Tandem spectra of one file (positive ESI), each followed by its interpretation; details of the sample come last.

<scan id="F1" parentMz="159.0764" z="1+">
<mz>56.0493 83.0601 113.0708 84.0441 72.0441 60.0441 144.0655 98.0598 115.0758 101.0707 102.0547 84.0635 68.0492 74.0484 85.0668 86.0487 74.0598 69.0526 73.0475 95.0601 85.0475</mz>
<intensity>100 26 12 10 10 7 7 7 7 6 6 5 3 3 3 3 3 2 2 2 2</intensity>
<ann>"C3H6N+" "C4H7N2+ loss of C2H4O3" "C5H9N2O+ loss of CH2O2" "C4H6NO+ loss of C2H5NO2" "C3H6NO+ loss of C3H5NO2" "C2H6NO+ loss of C4H5NO2" "" "C5H8NO+ loss of CH3NO2" "" "C4H9N2O+ loss of C2H2O2" "C4H8NO2+ loss of C2H3NO" "" "" "" "" "" "" "" "" "" ""</ann>
</scan>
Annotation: The ion is C6H11N2O3+. May be an in-source fragment. RT 49 s.

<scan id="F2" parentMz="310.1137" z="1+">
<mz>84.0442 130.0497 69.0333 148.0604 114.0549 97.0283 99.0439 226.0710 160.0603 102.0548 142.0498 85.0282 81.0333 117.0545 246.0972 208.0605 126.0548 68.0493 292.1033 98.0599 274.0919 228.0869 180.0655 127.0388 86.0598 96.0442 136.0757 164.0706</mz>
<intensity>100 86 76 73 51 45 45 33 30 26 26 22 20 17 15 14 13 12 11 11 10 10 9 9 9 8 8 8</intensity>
<ann>"C4H6NO+" "C5H8NO3+" "C4H5O+" "C5H10NO4+" "C5H8NO2+" "C5H5O2+" "C5H7O2+" "C10H12NO5+ loss of CH8O4" "C6H10NO4+" "C4H8NO2+" "C6H8NO3+" "C4H5O2+" "C5H5O+" "C5H9O3+" "C10H16NO6+ loss of CH2O2 + H2O" "C10H10NO4+" "C6H8NO2+" "C4H6N+" "C11H18NO8+ loss of H2O" "C5H8NO+" "C11H16NO7+ loss of 2 H2O" "C10H14NO5+ loss of CH6O4" "C9H10NO3+" "C6H7O3+" "C4H8NO+" "C5H6NO+" "C8H10NO+" "C9H10NO2+"</ann>
</scan>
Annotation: Ion C11H20NO9+, likely [M+H]+ of C11H19NO9; structure open. Class: Carboxylic acids and derivatives. RT 49 s.
Structure candidates for C11H19NO9 [M+H]+, most likely first: 0.35 O=C(O)CCC(NCC(=O)C(O)C(O)C(O)CO)C(=O)O; 0.65 not listed

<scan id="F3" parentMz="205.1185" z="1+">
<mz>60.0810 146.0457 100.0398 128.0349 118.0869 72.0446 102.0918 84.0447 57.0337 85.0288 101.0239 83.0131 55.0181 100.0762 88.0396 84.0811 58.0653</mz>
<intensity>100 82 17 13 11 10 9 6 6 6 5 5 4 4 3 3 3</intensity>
<ann>"C3H10N+" "" "C4H6NO2+" "C5H6NO3+ loss of C3H11NO" "C5H12NO2+ loss of C3H5NO2" "C3H6NO+" "C5H12NO+" "C4H6NO+" "C3H5O+" "C4H5O2+" "C4H5O3+" "C4H3O2+" "" "" "" "" ""</ann>
</scan>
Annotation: The ion is C8H17N2O4+. RT 50 s.

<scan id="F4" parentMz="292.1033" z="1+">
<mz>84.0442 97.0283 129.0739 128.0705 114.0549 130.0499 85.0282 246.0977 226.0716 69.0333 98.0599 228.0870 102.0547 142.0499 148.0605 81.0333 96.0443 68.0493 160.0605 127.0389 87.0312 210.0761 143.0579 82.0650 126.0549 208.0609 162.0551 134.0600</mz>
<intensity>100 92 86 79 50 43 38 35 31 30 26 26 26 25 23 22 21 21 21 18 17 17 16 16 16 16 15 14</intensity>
<ann>"C4H6NO+" "C5H5O2+" "" "C6H10NO2+" "C5H8NO2+" "C5H8NO3+" "C4H5O2+" "C10H16NO6+ loss of CH2O2" "C10H12NO5+ loss of CH6O3" "C4H5O+" "C5H8NO+" "C10H14NO5+ loss of CH2O2 + H2O" "C4H8NO2+" "C6H8NO3+" "C5H10NO4+" "C5H5O+" "C5H6NO+" "C4H6N+" "C6H10NO4+" "C6H7O3+" "" "C10H12NO4+ loss of CH6O4" "" "C5H8N+" "C6H8NO2+" "C10H10NO4+ loss of CH8O4" "C9H8NO2+" "C8H8NO+"</ann>
</scan>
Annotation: The ion is C11H18NO8+. RT 50 s.

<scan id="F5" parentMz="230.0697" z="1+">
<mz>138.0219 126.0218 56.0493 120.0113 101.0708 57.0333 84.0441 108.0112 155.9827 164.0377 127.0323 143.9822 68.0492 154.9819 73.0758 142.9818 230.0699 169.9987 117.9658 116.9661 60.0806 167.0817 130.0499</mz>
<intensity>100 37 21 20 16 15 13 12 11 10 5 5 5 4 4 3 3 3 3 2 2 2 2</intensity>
<ann>"C3H8NO3S+ loss of C3H8O3" "C2H8NO3S+" "C3H6N+" "C3H6NO2S+" "" "C3H5O+" "" "C2H6NO2S+" "" "C5H10NO3S+ loss of CH6O3" "" "" "" "" "" "" "precursor" "" "" "" "" "" ""</ann>
</scan>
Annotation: Level 3: C6H15NO6S | [M+H]+ | TES or isomer | O=S(=O)(O)CCNC(CO)(CO)CO. Belongs to Organic sulfonic acids and derivatives. RT 50 s.

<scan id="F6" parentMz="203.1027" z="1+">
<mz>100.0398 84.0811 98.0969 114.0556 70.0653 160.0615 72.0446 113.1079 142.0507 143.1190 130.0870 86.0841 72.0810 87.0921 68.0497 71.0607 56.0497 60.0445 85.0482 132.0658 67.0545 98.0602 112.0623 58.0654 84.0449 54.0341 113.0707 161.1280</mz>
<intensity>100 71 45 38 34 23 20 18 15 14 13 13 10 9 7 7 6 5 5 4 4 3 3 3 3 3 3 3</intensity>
<ann>"C4H6NO2+" "C5H10N+" "C6H12N+" "C5H8NO2+ loss of C3H7NO2" "C4H8N+" "" "C3H6NO+" "C6H13N2+ loss of C2H2O4" "" "" "C6H12NO2+ loss of C2H3NO2" "" "C4H10N+" "C4H11N2+" "C4H6N+" "C3H7N2+" "C3H6N+" "C2H6NO+" "" "" "" "" "" "" "" "" "" ""</ann>
</scan>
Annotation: The ion is C8H15N2O4+. Class: Carboxylic acids and derivatives. RT 50 s.

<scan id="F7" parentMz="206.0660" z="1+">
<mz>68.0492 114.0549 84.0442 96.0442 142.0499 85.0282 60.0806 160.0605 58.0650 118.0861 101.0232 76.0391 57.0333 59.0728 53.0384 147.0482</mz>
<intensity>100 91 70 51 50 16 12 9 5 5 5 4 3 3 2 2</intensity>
<ann>"C4H6N+" "C5H8NO2+ loss of C2H4O4" "C4H6NO+" "C5H6NO+" "C6H8NO3+ loss of CH2O2 + H2O" "C4H5O2+" "C3H10N+" "C6H10NO4+ loss of CH2O2" "C3H8N+" "C5H12NO2+ loss of C2O4" "C4H5O3+" "" "" "" "" ""</ann>
</scan>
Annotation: Ion C7H12NO6+, likely [M+H]+ of C7H11NO6; structure open. Class: Carboxylic acids and derivatives. RT 50 s.
Structure candidates for C7H11NO6 [M+H]+, most likely first: 0.49 2-(carboxymethylamino)pentanedioic acid, O=C(O)CCC(NCC(=O)O)C(=O)O; 0.51 not listed

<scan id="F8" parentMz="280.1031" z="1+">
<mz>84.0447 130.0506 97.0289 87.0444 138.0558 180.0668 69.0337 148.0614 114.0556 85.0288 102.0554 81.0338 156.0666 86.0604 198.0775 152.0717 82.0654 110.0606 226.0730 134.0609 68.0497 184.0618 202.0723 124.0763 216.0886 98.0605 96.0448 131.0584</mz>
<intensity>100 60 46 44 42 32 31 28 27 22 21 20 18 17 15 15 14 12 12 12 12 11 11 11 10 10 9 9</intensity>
<ann>"C4H6NO+" "C5H8NO3+" "C5H5O2+" "C4H7O2+" "" "" "C4H5O+" "" "C5H8NO2+" "C4H5O2+" "C4H8NO2+" "C5H5O+" "" "C4H8NO+" "" "" "C5H8N+" "C6H8NO+" "" "" "C4H6N+" "" "" "C7H10NO+" "" "C5H8NO+" "C5H6NO+" ""</ann>
</scan>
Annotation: Ion C10H18NO8+, likely [M+H]+ of C10H17NO8; structure open. Class: Carboxylic acids and derivatives. RT 50 s.

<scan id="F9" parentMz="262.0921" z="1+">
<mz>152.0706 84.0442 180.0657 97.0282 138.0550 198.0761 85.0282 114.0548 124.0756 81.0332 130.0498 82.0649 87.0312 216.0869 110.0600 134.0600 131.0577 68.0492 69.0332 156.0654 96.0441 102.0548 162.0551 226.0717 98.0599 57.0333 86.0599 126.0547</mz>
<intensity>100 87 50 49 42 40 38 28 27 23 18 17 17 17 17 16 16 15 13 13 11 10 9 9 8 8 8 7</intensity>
<ann>"C8H10NO2+" "C4H6NO+" "C9H10NO3+ loss of CH6O4" "C5H5O2+" "C7H8NO2+" "C9H12NO4+ loss of CH2O2 + H2O" "C4H5O2+" "C5H8NO2+" "C7H10NO+" "C5H5O+" "C5H8NO3+" "C5H8N+" "" "C9H14NO5+ loss of CH2O2" "C6H8NO+" "C8H8NO+" "" "C4H6N+" "C4H5O+" "C7H10NO3+" "C5H6NO+" "C4H8NO2+" "C9H8NO2+" "" "C5H8NO+" "C3H5O+" "C4H8NO+" "C6H8NO2+"</ann>
</scan>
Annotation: The ion is C10H16NO7+. RT 51 s.
Structure candidates for C10H15NO7 [M+H]+, most likely first: 0.07 O=C(O)C1CCC(=O)N1CC1(O)OCC(O)C1O (in silico); 0.07 O=C(O)CCC(C(=O)O)N1CC(O)CC1C(=O)O; 0.03 O=C(O)C1CCC(=O)N1CC1OC(O)C(O)C1O (in silico); 0.83 not listed

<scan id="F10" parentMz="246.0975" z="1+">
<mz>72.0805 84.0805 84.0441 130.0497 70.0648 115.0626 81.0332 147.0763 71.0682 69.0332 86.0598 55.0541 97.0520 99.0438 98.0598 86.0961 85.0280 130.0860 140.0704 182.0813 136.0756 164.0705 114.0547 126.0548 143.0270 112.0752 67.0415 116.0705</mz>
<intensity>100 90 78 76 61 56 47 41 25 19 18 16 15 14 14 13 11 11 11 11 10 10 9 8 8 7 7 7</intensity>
<ann>"C4H10N+" "C5H10N+" "C4H6NO+" "C5H8NO3+" "C4H8N+" "" "C5H5O+" "" "" "C4H5O+" "C4H8NO+" "C4H7+" "" "C5H7O2+" "C5H8NO+" "C5H12N+" "C4H5O2+" "C6H12NO2+" "C7H10NO2+" "C9H12NO3+ loss of CH2O2 + H2O" "C8H10NO+" "C9H10NO2+ loss of CH6O4" "C5H8NO2+" "C6H8NO2+" "" "C6H10NO+" "" "C5H10NO2+"</ann>
</scan>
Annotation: The ion is C10H16NO6+. Class: Carboxylic acids and derivatives. RT 51 s.

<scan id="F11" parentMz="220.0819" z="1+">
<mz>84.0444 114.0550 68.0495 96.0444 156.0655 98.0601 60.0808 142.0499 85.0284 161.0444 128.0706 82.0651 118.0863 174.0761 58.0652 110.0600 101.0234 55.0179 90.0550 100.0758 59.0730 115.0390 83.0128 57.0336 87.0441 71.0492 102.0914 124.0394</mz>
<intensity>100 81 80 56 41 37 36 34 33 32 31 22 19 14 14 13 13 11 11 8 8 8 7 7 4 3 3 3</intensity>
<ann>"C4H6NO+" "C5H8NO2+" "C4H6N+" "C5H6NO+" "C7H10NO3+ loss of CH2O2 + H2O" "C5H8NO+" "C3H10N+" "C6H8NO3+ loss of C2H6O3" "C4H5O2+" "C6H9O5+ loss of C2H5NO" "C6H10NO2+ loss of C2H4O4" "C5H8N+" "C5H12NO2+" "C7H12NO4+ loss of CH2O2" "C3H8N+" "C6H8NO+" "C4H5O3+" "C3H3O+" "C3H8NO2+" "C5H10NO+" "" "C5H7O3+" "C4H3O2+" "C3H5O+" "" "" "" ""</ann>
</scan>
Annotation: Ion C8H14NO6+, likely [M+H]+ of C8H13NO6; structure open. Class: Carboxylic acids and derivatives. RT 52 s.
Structure candidates for C8H13NO6 [M+H]+, most likely first: 0.37 2-[(2-methoxyacetyl)amino]pentanedioic acid, COCC(=O)NC(CCC(=O)O)C(=O)O; 0.63 not listed

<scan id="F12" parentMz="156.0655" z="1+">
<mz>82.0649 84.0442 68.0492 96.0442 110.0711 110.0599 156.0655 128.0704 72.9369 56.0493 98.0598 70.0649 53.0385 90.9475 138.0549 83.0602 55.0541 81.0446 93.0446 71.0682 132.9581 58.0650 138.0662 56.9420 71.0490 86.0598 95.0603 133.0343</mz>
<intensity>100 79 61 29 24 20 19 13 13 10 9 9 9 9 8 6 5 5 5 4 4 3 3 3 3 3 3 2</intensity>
<ann>"C5H8N+ loss of C2H2O3" "C4H6NO+ loss of C3H4O2" "C4H6N+ loss of C3H4O3" "C5H6NO+ loss of C2H4O2" "" "C6H8NO+ loss of CH2O2" "precursor" "C6H10NO2+ loss of CO" "" "C3H6N+" "C5H8NO+ loss of C2H2O2" "C4H8N+ loss of C3H2O3" "C4H5+" "" "C7H8NO2+ loss of H2O" "" "C4H7+" "" "" "" "" "" "" "" "" "" "" ""</ann>
</scan>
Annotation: The ion is C7H10NO3+. May be an in-source fragment. May be an in-source fragment of F8. RT 52 s.

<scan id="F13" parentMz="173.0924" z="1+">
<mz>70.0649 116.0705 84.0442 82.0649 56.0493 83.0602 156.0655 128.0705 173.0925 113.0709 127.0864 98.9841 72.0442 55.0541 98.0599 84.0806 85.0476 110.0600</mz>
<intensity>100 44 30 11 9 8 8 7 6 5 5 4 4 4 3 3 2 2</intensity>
<ann>"C4H8N+" "C5H10NO2+ loss of C2H3NO" "C4H6NO+ loss of C3H7NO2" "C5H8N+ loss of C2H5NO3" "C3H6N+" "C4H7N2+ loss of C3H6O3" "C7H10NO3+ loss of NH3" "C6H10NO2+ loss of CH3NO" "precursor" "C5H9N2O+ loss of C2H4O2" "C6H11N2O+ loss of CH2O2" "" "C3H6NO+" "" "" "" "" ""</ann>
</scan>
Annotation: Ion C7H13N2O3+, likely [M+H]+ of C7H12N2O3; structure open. RT 52 s.

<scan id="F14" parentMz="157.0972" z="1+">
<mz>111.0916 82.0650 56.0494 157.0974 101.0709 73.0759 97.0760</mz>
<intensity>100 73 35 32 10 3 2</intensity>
<ann>"C6H11N2+ loss of CH2O2" "C5H8N+ loss of C2H5NO2" "C3H6N+" "precursor" "C4H9N2O+ loss of C3H4O" "" ""</ann>
</scan>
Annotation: Ion C7H13N2O2+, likely [M+H]+ of C7H12N2O2; structure open. Class: Carboxylic acids and derivatives. RT 52 s.
Structure candidates for C7H12N2O2 [M+H]+, most likely first: 0.15 2-ethyl-1,4,5,6-tetrahydropyrimidine-6-carboxylic acid, CCC1=NCCC(C(=O)O)N1; 0.05 3,8-diazabicyclo[3.2.1]octane-2-carboxylic acid, O=C(O)C1NCC2CCC1N2; 0.80 not listed

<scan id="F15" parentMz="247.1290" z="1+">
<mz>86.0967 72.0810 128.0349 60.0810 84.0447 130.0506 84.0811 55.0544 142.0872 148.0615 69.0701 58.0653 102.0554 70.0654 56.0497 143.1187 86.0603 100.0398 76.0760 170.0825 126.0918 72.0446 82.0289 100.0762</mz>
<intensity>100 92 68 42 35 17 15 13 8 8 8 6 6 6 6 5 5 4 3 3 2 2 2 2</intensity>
<ann>"C5H12N+" "C4H10N+" "C5H6NO3+" "C3H10N+" "C4H6NO+" "C5H8NO3+" "C5H10N+" "C4H7+" "" "" "C5H9+" "C3H8N+" "C4H8NO2+" "C4H8N+" "C3H6N+" "" "C4H8NO+" "" "" "" "" "" "" ""</ann>
</scan>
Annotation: Ion C10H19N2O5+, likely [M+H]+ of C10H18N2O5; structure open. Class: Carboxylic acids and derivatives. RT 53 s.
Structure candidates for C10H18N2O5 [M+H]+, most likely first: 0.07 gamma-glutamylvaline, CC(C)C(NC(=O)CCC(N)C(=O)O)C(=O)O; 0.04 Val-Glu, CC(C)C(N)C(=O)NC(CCC(=O)O)C(=O)O; 0.89 not listed

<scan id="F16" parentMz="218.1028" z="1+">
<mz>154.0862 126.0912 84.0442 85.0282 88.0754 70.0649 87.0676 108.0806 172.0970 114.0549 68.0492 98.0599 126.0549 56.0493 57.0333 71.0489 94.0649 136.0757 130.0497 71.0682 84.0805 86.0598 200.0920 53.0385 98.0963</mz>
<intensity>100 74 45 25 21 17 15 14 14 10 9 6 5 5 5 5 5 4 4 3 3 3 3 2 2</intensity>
<ann>"C8H12NO2+ loss of CH2O2 + H2O" "C7H12NO+ loss of C2H4O4" "C4H6NO+" "C4H5O2+" "C4H10NO+" "C4H8N+" "" "C7H10N+" "C8H14NO3+ loss of CH2O2" "C5H8NO2+" "C4H6N+" "C5H8NO+" "C6H8NO2+ loss of C3H8O3" "C3H6N+" "C3H5O+" "C4H7O+" "C6H8N+" "C8H10NO+ loss of CH6O4" "" "" "" "" "" "" ""</ann>
</scan>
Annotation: Ion C9H16NO5+, likely [M+H]+ of C9H15NO5; structure open. Class: Carboxylic acids and derivatives. RT 53 s.
Structure candidates for C9H15NO5 [M+H]+, most likely first: 0.18 CC(=O)C(C)NC(CCC(=O)O)C(=O)O (in silico); 0.82 not listed

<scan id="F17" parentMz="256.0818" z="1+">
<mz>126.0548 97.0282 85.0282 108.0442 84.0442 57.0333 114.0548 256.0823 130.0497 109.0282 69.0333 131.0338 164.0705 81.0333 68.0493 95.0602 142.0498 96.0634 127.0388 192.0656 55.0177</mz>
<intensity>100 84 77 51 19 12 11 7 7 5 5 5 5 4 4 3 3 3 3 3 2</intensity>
<ann>"C6H8NO2+" "C5H5O2+" "C4H5O2+" "C6H6NO+" "C4H6NO+" "C3H5O+" "C5H8NO2+" "precursor" "C5H8NO3+" "C6H5O2+" "C4H5O+" "C5H7O4+" "C9H10NO2+ loss of C2H4O4" "C5H5O+" "" "" "" "" "" "" ""</ann>
</scan>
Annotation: The ion is C11H14NO6+. RT 53 s.

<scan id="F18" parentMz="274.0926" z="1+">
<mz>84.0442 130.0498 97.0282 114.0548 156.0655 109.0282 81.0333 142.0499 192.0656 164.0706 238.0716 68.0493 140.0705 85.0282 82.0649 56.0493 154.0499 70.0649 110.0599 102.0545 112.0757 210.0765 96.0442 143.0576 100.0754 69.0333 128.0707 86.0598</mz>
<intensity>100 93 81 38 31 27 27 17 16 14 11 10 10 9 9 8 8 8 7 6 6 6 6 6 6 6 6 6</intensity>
<ann>"C4H6NO+" "C5H8NO3+" "C5H5O2+" "C5H8NO2+" "C7H10NO3+" "C6H5O2+" "C5H5O+" "C6H8NO3+" "C10H10NO3+ loss of CH6O4" "C9H10NO2+" "C11H12NO5+ loss of 2 H2O" "C4H6N+" "C7H10NO2+" "C4H5O2+" "C5H8N+" "C3H6N+" "C7H8NO3+" "C4H8N+" "C6H8NO+" "C4H8NO2+" "C6H10NO+" "C10H12NO4+ loss of CH2O2 + H2O" "C5H6NO+" "" "C5H10NO+" "C4H5O+" "C6H10NO2+" "C4H8NO+"</ann>
</scan>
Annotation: The ion is C11H16NO7+. Class: Carboxylic acids and derivatives. RT 53 s.
Structure candidates for C11H17NO8 [M+H-H2O]+, most likely first: 0.08 O=C(O)C1CCC(=O)N1CC1(O)OCC(O)C(O)C1O; 0.04 N-Fructosyl pyroglutamate, O=C(O)C1CCC(=O)N1CC1(O)OC(CO)C(O)C1O; 0.88 not listed

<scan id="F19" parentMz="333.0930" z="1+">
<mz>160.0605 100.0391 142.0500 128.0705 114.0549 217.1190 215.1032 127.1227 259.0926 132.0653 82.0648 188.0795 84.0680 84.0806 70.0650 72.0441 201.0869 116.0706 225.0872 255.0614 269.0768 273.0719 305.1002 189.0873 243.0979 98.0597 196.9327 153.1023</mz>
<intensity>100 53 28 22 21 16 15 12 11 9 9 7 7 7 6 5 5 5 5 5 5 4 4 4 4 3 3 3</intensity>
<ann>"C6H10NO4+" "C4H6NO2+" "C6H8NO3+" "C6H10NO2+" "C5H8NO2+" "C9H17N2O4+" "C9H15N2O4+" "" "C10H15N2O6+ loss of C2H2O3" "C5H10NO3+" "C5H8N+" "" "" "C5H10N+" "C4H8N+" "C3H6NO+" "C8H13N2O4+" "C5H10NO2+" "C10H13N2O4+" "C10H11N2O6+ loss of C2H6O3" "C11H13N2O6+ loss of CH2O2 + H2O" "C10H13N2O7+ loss of C2H4O2" "" "" "" "" "" ""</ann>
</scan>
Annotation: Ion C12H17N2O9+, likely [M+H]+ of C12H16N2O9; structure open. RT 54 s.
Structure candidates for C12H16N2O9 [M+H]+, most likely first: 0.20 O=C(O)CC(C(=O)O)N1CCN(C(CC(=O)O)C(=O)O)C(=O)C1 (in silico); 0.80 not listed

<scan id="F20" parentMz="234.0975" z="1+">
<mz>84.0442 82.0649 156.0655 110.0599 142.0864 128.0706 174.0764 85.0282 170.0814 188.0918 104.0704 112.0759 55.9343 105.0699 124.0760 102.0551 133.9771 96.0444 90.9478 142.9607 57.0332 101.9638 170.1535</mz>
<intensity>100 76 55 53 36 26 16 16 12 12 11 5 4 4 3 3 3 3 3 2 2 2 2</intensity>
<ann>"C4H6NO+" "C5H8N+" "C7H10NO3+ loss of C2H6O3" "C6H8NO+" "C7H12NO2+ loss of C2H4O4" "C6H10NO2+" "C7H12NO4+ loss of C2H4O2" "C4H5O2+" "C8H12NO3+ loss of CH2O2 + H2O" "C8H14NO4+ loss of CH2O2" "C4H10NO2+" "C6H10NO+" "" "C8H9+" "" "" "" "" "" "" "" "" ""</ann>
</scan>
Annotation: Ion C9H16NO6+, likely [M+H]+ of C9H15NO6; structure open. Class: Carboxylic acids and derivatives. RT 54 s.
Structure candidates for C9H15NO6 [M+H]+, most likely first: 0.15 COC(=O)C(C)NC(CCC(=O)O)C(=O)O (in silico); 0.85 not listed

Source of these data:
Organism: Amycolatopsis japonicum
Acquired on: Orbitrap ID-X
Study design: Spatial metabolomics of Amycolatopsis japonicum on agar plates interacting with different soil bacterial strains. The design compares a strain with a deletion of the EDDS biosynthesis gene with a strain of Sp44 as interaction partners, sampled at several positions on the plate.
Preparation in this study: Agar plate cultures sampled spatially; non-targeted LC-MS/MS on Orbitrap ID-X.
Sample metadata: setting: agar plate
Project: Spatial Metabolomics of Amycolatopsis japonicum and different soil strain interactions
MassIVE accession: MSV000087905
